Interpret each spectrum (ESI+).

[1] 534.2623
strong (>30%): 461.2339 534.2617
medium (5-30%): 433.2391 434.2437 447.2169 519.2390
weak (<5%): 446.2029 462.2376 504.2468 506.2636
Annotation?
Unassigned. Observed at 696 s.

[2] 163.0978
strong (>30%): 122.0714 [C6H8N3+ loss of C2H3N] 136.0871 [C7H10N3+ loss of HCN] 163.0979 [C8H11N4+ (precursor)]
medium (5-30%): 81.0449 [C4H5N2+ loss of C4H6N2] 82.0527 95.0605 [C5H7N2+ loss of C3H4N2] 97.0761 [C5H9N2+ loss of C3H2N2] 123.0791 [C6H9N3+•] 140.0820
Best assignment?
Composition C8H11N4+; not identified further. Confidence 1.00. Observed at 698 s.

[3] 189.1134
strong (>30%): 107.0605 [C6H7N2+ loss of C4H6N2] 148.0869 [C8H10N3+ loss of C2H3N] 189.1137 [C10H13N4+ (precursor)]
weak (<5%): 149.0948
Best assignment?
Composition C10H13N4+; not identified further. Confidence 0.99. Observed at 700 s.

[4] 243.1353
strong (>30%): 161.0823 [C8H9N4+ loss of C4H6N2] 179.0928 202.1088 [C10H12N5+ loss of C2H3N] 220.1195
medium (5-30%): 120.0555 [C6H6N3+ loss of C6H9N3] 243.1362 [C12H15N6+ (precursor)]
What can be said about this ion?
Composition C12H15N6+; not identified further. This ion alone may not settle the call. Confidence 0.98. Observed at 700 s.

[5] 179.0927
strong (>30%): 137.0822 [C6H9N4+ loss of C2H2O]
medium (5-30%): 81.0449 [C4H5N2+ loss of C4H6N2O] 95.0604 [C5H7N2+ loss of C3H4N2O] 96.0556 [C4H6N3+ loss of C4H5NO] 110.0713 [C5H8N3+ loss of C3H3NO] 120.0557 [C6H6N3+ loss of C2H5NO] 138.0663 [C6H8N3O+ loss of C2H3N] 179.0930 [C8H11N4O+ (precursor)]
weak (<5%): 97.0398 [C4H5N2O+ loss of C4H6N2] 138.1025
What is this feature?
Composition C8H11N4O+; not identified further. Confidence 1.00. Observed at 701 s.

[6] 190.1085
strong (>30%): 149.0821 [C7H9N4+ loss of C2H3N]
medium (5-30%): 80.0497 [C5H6N+ loss of C4H6N4] 107.0607 [C6H7N2+ loss of C3H5N3] 108.0556 [C5H6N3+ loss of C4H6N2] 124.0871 [C6H10N3+ loss of C3H2N2] 148.0743 148.0869 [C8H10N3+ loss of CH2N2] 149.0235 173.0825 [C9H9N4+ loss of NH3] 190.1091 [C9H12N5+ (precursor)]
Which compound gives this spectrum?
Composition C9H12N5+; not identified further. Confidence 0.99. Observed at 706 s.

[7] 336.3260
strong (>30%): 81.0701 [C6H9+] 83.0857 [C6H11+] 95.0856 [C7H11+] 97.1012 [C7H13+] 109.1013 [C8H13+] 121.1013 [C9H13+] 301.2892 [C22H37+ loss of H2O + NH3] 319.2997 [C22H39O+ loss of NH3]
medium (5-30%): 123.1169 [C9H15+] 133.1013 [C10H13+]
What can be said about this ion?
C22H42NO+; most likely C22H41NO as [M+H]+. No structure assigned. Confidence 0.95. Observed at 707 s.

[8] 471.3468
strong (>30%): 353.2480 [C24H33O2+ loss of C6H14O2] 439.3210 [C29H43O3+ loss of CH4O]
medium (5-30%): 195.1374 [C12H19O2+] 297.1844 [C20H25O2+ loss of C10H22O2] 327.1963 [C21H27O3+ loss of C9H20O]
Best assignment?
C30H47O4+; most likely C30H46O4 as [M+H]+. No structure assigned. Confidence 0.87. Observed at 710 s.

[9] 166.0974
strong (>30%): 124.0870 [C6H10N3+ loss of C2H2O] 166.0974 [C8H12N3O+ (precursor)]
medium (5-30%): 83.0606 [C4H7N2+ loss of C4H5NO] 107.0606 [C6H7N2+ loss of C2H5NO] 123.0747 125.0711 [C6H9N2O+ loss of C2H3N] 125.0822 148.0869 [C8H10N3+ loss of H2O]
weak (<5%): 125.0905
What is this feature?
Composition C8H12N3O+; not identified further. Confidence 0.99. Observed at 711 s.

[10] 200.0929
strong (>30%): 118.0400 [C6H4N3+ loss of C4H6N2] 136.0506 159.0667 [C8H7N4+ loss of C2H3N] 160.0745 [C8H8N4+•] 200.0932 [C10H10N5+ (precursor)]
medium (5-30%): 90.9767 109.0397 132.0557 [C7H6N3+ loss of C3H4N2] 133.0634 [C7H7N3+•] 177.0773
Annotation?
Composition C10H10N5+; not identified further. Confidence 0.93. Observed at 719 s.

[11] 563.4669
strong (>30%): 209.1174 [C12H17O3+] 237.1124 [C13H17O4+]
medium (5-30%): 153.0551 [C8H9O3+] 181.0493 [C9H9O4+] 181.1223 [C11H17O2+] 191.1067 [C12H15O2+] 293.1740 [C17H25O4+] 503.2426 507.4060 [C31H55O5+ loss of C4H8] 535.2703
Identity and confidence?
C35H63O5+; most likely C35H62O5 as [M+H]+. No structure assigned. Confidence 0.95. Observed at 722 s.

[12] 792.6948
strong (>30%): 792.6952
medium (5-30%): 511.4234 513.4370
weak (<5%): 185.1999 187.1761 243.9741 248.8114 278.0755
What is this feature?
Not annotated. Observed at 738 s.

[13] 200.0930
strong (>30%): 90.9767 109.0397 118.0401 [C6H4N3+ loss of C4H6N2] 136.0507 159.0667 [C8H7N4+ loss of C2H3N] 160.0745 [C8H8N4+•] 200.0929 [C10H10N5+ (precursor)]
medium (5-30%): 132.0561 [C7H6N3+ loss of C3H4N2] 133.0636 177.0771
What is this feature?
Composition C10H10N5+; not identified further. Confidence 0.93. Observed at 742 s.

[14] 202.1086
strong (>30%): 161.0823 [C8H9N4+ loss of C2H3N] 202.1091 [C10H12N5+ (precursor)]
medium (5-30%): 79.0293 [C4H3N2+ loss of C6H9N3] 93.0448 [C5H5N2+ loss of C5H7N3] 120.0558 [C6H6N3+ loss of C4H6N2] 121.0637 134.0714 [C7H8N3+ loss of C3H4N2] 179.0929
weak (<5%): 175.0979 [C9H11N4+ loss of HCN]
What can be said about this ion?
Composition C10H12N5+; not identified further. Confidence 0.99. Observed at 744 s.

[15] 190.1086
strong (>30%): 149.0820 [C7H9N4+ loss of C2H3N] 190.1090 [C9H12N5+ (precursor)]
medium (5-30%): 80.0497 [C5H6N+ loss of C4H6N4] 85.0399 107.0605 [C6H7N2+ loss of C3H5N3] 108.0556 [C5H6N3+ loss of C4H6N2] 124.0869 [C6H10N3+ loss of C3H2N2] 148.0743 148.0869 [C8H10N3+ loss of CH2N2] 173.0821 [C9H9N4+ loss of NH3]
What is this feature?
Composition C9H12N5+; not identified further. Confidence 0.99. Observed at 760 s.

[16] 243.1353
strong (>30%): 161.0822 [C8H9N4+ loss of C4H6N2] 179.0927 202.1087 [C10H12N5+ loss of C2H3N] 220.1194
medium (5-30%): 106.9507 120.0556 [C6H6N3+ loss of C6H9N3] 243.1353 [C12H15N6+ (precursor)]
Annotation?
Composition C12H15N6+; not identified further. This ion alone may not settle the call. Confidence 0.98. Observed at 765 s.

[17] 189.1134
strong (>30%): 107.0606 [C6H7N2+ loss of C4H6N2] 148.0870 [C8H10N3+ loss of C2H3N] 189.1137 [C10H13N4+ (precursor)]
medium (5-30%): 172.0870 [C10H10N3+ loss of NH3]
Identity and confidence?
Composition C10H13N4+; not identified further. Confidence 0.99. Observed at 767 s.

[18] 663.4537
strong (>30%): 383.1409 [C22H24O4P+] 439.2035 [C26H32O4P+] 495.2656 [C30H40O4P+ loss of C12H24] 551.3287 [C34H48O4P+ loss of C8H16] 607.3912 [C38H56O4P+ loss of C4H8]
medium (5-30%): 327.0784 663.4584 [C42H64O4P+ (precursor)]
Best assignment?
C42H63O4P, seen as [M+H]+. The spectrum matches Tris(2,4-di-tert-butylphenyl)phosphate, CC(C)(C)c1ccc(OP(=O)(Oc2ccc(C(C)(C)C)cc2C(C)(C)C)Oc2ccc(C(C)(C)C)cc2C(C)(C)C)c(C(C)(C)C)c1 (MSI level 2). (Organic phosphoric acids and derivatives). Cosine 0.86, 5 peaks. Observed at 780 s.

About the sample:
Source given for the study: environmental samples
Instrument: Q Exactive
Extract: solid phase extraction (PPL), methanol
Method: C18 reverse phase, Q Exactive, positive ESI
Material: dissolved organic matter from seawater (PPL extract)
Title: Lab ETNP 2017 and 2018
Tags: DOM, marine metabolomes
